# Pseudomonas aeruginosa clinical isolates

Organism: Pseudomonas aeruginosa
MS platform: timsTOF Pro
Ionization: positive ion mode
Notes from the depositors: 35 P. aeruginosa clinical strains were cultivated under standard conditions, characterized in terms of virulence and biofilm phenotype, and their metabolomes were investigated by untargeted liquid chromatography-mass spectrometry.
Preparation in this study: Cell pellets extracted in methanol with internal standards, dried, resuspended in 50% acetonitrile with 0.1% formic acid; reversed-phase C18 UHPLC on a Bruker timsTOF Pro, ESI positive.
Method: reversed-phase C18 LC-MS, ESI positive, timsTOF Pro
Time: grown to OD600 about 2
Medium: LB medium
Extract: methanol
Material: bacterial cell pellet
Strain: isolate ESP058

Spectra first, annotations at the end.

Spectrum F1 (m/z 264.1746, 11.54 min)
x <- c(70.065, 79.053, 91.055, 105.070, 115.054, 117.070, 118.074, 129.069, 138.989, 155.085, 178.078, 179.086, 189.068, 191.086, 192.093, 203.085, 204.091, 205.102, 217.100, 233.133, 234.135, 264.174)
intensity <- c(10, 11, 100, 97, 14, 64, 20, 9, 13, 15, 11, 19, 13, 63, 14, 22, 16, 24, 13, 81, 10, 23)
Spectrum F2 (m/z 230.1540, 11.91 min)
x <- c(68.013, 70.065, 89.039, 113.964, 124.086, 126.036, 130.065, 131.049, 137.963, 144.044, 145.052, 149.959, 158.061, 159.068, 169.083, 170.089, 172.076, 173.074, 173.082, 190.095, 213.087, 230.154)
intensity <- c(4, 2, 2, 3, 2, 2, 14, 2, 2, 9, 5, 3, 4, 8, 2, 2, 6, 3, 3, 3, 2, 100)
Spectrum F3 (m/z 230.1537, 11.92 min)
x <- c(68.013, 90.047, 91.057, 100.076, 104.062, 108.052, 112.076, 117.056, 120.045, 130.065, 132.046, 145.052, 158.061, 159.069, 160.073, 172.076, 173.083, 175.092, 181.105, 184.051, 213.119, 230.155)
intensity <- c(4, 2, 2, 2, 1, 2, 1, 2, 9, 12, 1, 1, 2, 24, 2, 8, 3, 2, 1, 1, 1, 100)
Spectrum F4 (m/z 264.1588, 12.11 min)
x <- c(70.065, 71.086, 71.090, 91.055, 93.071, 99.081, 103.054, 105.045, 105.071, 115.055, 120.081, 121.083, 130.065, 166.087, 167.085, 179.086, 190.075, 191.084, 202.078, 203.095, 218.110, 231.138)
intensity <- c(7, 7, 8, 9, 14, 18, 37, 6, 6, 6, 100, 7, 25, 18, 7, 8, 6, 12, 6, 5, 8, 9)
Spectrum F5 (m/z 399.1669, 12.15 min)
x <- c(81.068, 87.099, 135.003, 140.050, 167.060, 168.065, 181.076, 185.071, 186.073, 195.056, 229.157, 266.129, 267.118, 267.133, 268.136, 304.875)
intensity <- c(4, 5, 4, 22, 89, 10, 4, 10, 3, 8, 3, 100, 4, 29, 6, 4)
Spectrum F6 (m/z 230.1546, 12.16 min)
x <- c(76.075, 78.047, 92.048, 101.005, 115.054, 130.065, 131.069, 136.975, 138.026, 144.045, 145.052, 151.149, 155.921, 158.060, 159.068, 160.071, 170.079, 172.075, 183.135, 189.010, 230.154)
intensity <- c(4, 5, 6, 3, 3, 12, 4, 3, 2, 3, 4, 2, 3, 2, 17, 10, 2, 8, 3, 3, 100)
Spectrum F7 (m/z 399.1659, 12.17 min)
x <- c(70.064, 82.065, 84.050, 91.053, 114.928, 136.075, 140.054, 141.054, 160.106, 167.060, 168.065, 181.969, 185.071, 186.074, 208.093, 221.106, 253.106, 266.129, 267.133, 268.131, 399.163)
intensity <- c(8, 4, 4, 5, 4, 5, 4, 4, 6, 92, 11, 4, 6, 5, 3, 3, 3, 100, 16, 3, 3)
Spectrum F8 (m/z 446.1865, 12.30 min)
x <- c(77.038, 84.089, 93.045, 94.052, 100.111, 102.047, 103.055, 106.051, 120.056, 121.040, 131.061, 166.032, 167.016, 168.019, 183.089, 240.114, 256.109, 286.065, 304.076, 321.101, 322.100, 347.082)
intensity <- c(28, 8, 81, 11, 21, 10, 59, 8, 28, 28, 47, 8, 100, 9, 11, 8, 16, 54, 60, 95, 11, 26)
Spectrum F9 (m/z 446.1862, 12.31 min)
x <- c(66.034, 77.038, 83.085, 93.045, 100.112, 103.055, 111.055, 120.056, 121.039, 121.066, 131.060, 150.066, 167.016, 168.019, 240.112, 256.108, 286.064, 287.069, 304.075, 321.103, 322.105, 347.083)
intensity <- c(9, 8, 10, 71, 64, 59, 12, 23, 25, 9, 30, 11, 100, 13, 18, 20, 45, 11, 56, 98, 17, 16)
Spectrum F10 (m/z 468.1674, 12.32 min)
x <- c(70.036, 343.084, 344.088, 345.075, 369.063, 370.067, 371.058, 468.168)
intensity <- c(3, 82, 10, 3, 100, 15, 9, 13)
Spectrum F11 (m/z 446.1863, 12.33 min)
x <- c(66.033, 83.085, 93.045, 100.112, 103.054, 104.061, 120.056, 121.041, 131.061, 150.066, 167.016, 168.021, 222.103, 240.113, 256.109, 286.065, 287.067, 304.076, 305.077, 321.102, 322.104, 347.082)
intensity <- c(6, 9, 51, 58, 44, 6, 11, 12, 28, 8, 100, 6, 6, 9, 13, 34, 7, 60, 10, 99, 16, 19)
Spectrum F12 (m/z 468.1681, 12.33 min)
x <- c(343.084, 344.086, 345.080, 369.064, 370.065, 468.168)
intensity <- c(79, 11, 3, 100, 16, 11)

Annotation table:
F1 (264.1746): The ion is C19H22N+. Class: Dibenzocycloheptenes. Estimated probability 1.00.
Peak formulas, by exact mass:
- m/z 70.065 C4H8N+
- m/z 79.053 C6H7+
- m/z 91.055 C7H7+
- m/z 105.070 C8H9+
- m/z 115.054 C9H7+
- m/z 117.070 C9H9+
- m/z 155.085 C12H11+
- m/z 178.078 C14H10+•
- m/z 179.086 C14H11+ (loss of C5H11N)
- m/z 191.086 C15H11+ (loss of C4H11N)
- m/z 192.093 C15H12+•
- m/z 205.102 C16H13+ (loss of C3H9N)
- m/z 233.133 C18H17+ (loss of CH5N)
- m/z 264.174 C19H22N+ (precursor)
F2 (230.1540): Ion C15H20NO+, likely [M+H]+ of C15H19NO; structure open. Class: Quinolines and derivatives.
Peak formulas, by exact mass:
- m/z 68.013 C3H2NO+
- m/z 70.065 C4H8N+
- m/z 89.039 C7H5+
- m/z 130.065 C9H8N+
- m/z 131.049 C9H7O+ (loss of C6H13N)
- m/z 144.044 C9H6NO+ (loss of C6H14)
- m/z 145.052 C9H7NO+•
- m/z 158.061 C10H8NO+ (loss of C5H12)
- m/z 159.068 C10H9NO+•
- m/z 172.076 C11H10NO+ (loss of C4H10)
- m/z 230.154 C15H20NO+ (precursor)
Possible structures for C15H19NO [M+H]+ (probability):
- 2-(2,3-dimethylbutyl)quinoline-4-one, CC(C)C(C)Cc1cc(=O)c2ccccc2[nH]1 (0.05)
- 2-hexyl-1H-quinolin-4-one, CCCCCCc1cc(=O)c2ccccc2[nH]1 (in silico) (0.05)
- CCC(C)CCc1cc(=O)c2ccccc2[nH]1 (in silico) (0.03)
- other (0.87)
F3 (230.1537): Ion C15H20NO+, likely [M+H]+ of C15H19NO; structure open. Class: Quinolines and derivatives.
Peak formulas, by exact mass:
- m/z 68.013 C3H2NO+
- m/z 100.076 C5H10NO+
- m/z 112.076 C6H10NO+
- m/z 120.045 C7H6NO+
- m/z 130.065 C9H8N+
- m/z 159.069 C10H9NO+•
- m/z 172.076 C11H10NO+ (loss of C4H10)
- m/z 173.083 C11H11NO+•
- m/z 230.155 C15H20NO+ (precursor)
Possible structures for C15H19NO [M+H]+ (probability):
- 2-hexyl-1H-quinolin-4-one, CCCCCCc1cc(=O)c2ccccc2[nH]1 (in silico) (0.19)
- 2-(2,3-dimethylbutyl)quinoline-4-one, CC(C)C(C)Cc1cc(=O)c2ccccc2[nH]1 (0.05)
- 2-(4-methylpentan-2-yl)-1H-quinolin-4-one, CC(C)CC(C)c1cc(=O)c2ccccc2[nH]1 (0.04)
- other (0.72)
F4 (264.1588): Ion C15H22NO3+, likely [M+H]+ of C15H21NO3; structure open. Class: Carboxylic acids and derivatives. Estimated probability 0.99.
Peak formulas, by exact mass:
- m/z 70.065 C4H8N+
- m/z 71.086 C5H11+
- m/z 91.055 C7H7+
- m/z 93.071 C7H9+
- m/z 99.081 C6H11O+
- m/z 103.054 C8H7+
- m/z 115.055 C9H7+
- m/z 120.081 C8H10N+
- m/z 130.065 C9H8N+
- m/z 166.087 C9H12NO2+ (loss of C6H10O)
- m/z 167.085 C13H11+ (loss of C2H11NO3)
- m/z 179.086 C14H11+ (loss of CH11NO3)
Possible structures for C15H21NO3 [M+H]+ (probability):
- Phe-C6:0, CCCCCC(=O)NC(Cc1ccccc1)C(=O)O (0.15)
- 2-(4-methylpentanoylamino)-3-phenylpropanoic acid, CC(C)CCC(=O)NC(Cc1ccccc1)C(=O)O (0.12)
- other (0.73)
F5 (399.1669): Ion C20H23N4O5+, likely [M+H]+ of C20H22N4O5; structure open.
Peak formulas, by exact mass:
- m/z 140.050 C10H6N+
- m/z 167.060 C11H7N2+
- m/z 185.071 C11H9N2O+
- m/z 195.056 C12H7N2O+
- m/z 266.129 C16H16N3O+
Possible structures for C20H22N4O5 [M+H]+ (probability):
- CC(C)C(NC(=O)c1cc2c(cn1)[nH]c1ccccc12)C(=O)NC(CO)C(=O)O (in silico) (0.21)
- other (0.79)
F6 (230.1546): Ion C15H20NO+, likely [M+H]+ of C15H19NO; structure open. Estimated probability 0.93.
Peak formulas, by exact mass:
- m/z 76.075 C3H10NO+
- m/z 78.047 C6H6+•
- m/z 115.054 C9H7+
- m/z 130.065 C9H8N+
- m/z 144.045 C9H6NO+ (loss of C6H14)
- m/z 145.052 C9H7NO+•
- m/z 158.060 C10H8NO+ (loss of C5H12)
- m/z 159.068 C10H9NO+•
- m/z 172.075 C11H10NO+ (loss of C4H10)
- m/z 230.154 C15H20NO+ (precursor)
Possible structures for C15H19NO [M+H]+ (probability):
- 2-hexyl-1H-quinolin-4-one, CCCCCCc1cc(=O)c2ccccc2[nH]1 (in silico) (0.10)
- 2-(2,3-dimethylbutyl)quinoline-4-one, CC(C)C(C)Cc1cc(=O)c2ccccc2[nH]1 (0.04)
- other (0.86)
F7 (399.1659): Ion C20H23N4O5+, likely [M+H]+ of C20H22N4O5; structure open. Estimated probability 0.94.
Peak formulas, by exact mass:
- m/z 91.053 C7H7+
- m/z 136.075 C8H10NO+
- m/z 141.054 C7H9O3+
- m/z 167.060 C11H7N2+
- m/z 185.071 C11H9N2O+
- m/z 266.129 C16H16N3O+
- m/z 399.163 C20H23N4O5+ (precursor)
Possible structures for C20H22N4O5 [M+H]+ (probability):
- CC(C)C(NC(=O)c1cc2c(cn1)[nH]c1ccccc12)C(=O)NC(CO)C(=O)O (in silico) (0.21)
- other (0.79)
F8 (446.1865): The ion is C21H28N5O4S+. Class: Benzene and substituted derivatives. Estimated probability 1.00.
Peak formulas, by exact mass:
- m/z 77.038 C6H5+
- m/z 93.045 C5H5N2+
- m/z 94.052 C5H6N2+•
- m/z 103.055 C8H7+
- m/z 106.051 C3H8NO3+
- m/z 120.056 C6H6N3+
- m/z 121.040 C6H5N2O+
- m/z 131.061 C8H7N2+
- m/z 166.032 C8H8NOS+
- m/z 167.016 C8H7O2S+
- m/z 183.089 C9H13NO3+•
- m/z 286.065 C14H12N3O2S+
- m/z 304.076 C14H14N3O3S+
- m/z 321.101 C14H17N4O3S+
- m/z 322.100 C18H16N3OS+
- m/z 347.082 C15H15N4O4S+ (loss of C6H13N)
F9 (446.1862): The ion is C21H28N5O4S+. Class: Benzene and substituted derivatives. Estimated probability 1.00.
Peak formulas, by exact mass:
- m/z 66.034 C4H4N+
- m/z 77.038 C6H5+
- m/z 83.085 C6H11+
- m/z 93.045 C5H5N2+
- m/z 100.112 C6H14N+
- m/z 103.055 C8H7+
- m/z 111.055 C5H7N2O+
- m/z 120.056 C6H6N3+
- m/z 121.039 C6H5N2O+
- m/z 121.066 C8H9O+
- m/z 131.060 C8H7N2+
- m/z 150.066 C7H8N3O+
- m/z 167.016 C8H7O2S+
- m/z 286.064 C14H12N3O2S+
- m/z 304.075 C14H14N3O3S+
- m/z 321.103 C14H17N4O3S+
F10 (468.1674): The ion is C21H27N5NaO4S+. Class: Benzene and substituted derivatives.
Peak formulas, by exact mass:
- m/z 343.084 C14H16N4NaO3S+
- m/z 369.063 C15H14N4NaO4S+ (loss of C6H13N)
- m/z 468.168 C21H27N5NaO4S+ (precursor)
F11 (446.1863): The ion is C21H28N5O4S+.
Peak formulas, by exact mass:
- m/z 66.033 C4H4N+
- m/z 83.085 C6H11+
- m/z 93.045 C5H5N2+
- m/z 100.112 C6H14N+
- m/z 103.054 C8H7+
- m/z 120.056 C6H6N3+
- m/z 121.041 C6H5N2O+
- m/z 131.061 C8H7N2+
- m/z 150.066 C7H8N3O+
- m/z 167.016 C8H7O2S+
- m/z 286.065 C14H12N3O2S+
- m/z 304.076 C14H14N3O3S+
- m/z 321.102 C14H17N4O3S+
- m/z 347.082 C15H15N4O4S+ (loss of C6H13N)
F12 (468.1681): The ion is C21H27N5NaO4S+. Class: Benzene and substituted derivatives. Estimated probability 0.92.
Peak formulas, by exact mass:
- m/z 343.084 C14H16N4NaO3S+
- m/z 369.064 C15H14N4NaO4S+ (loss of C6H13N)
- m/z 468.168 C21H27N5NaO4S+ (precursor)
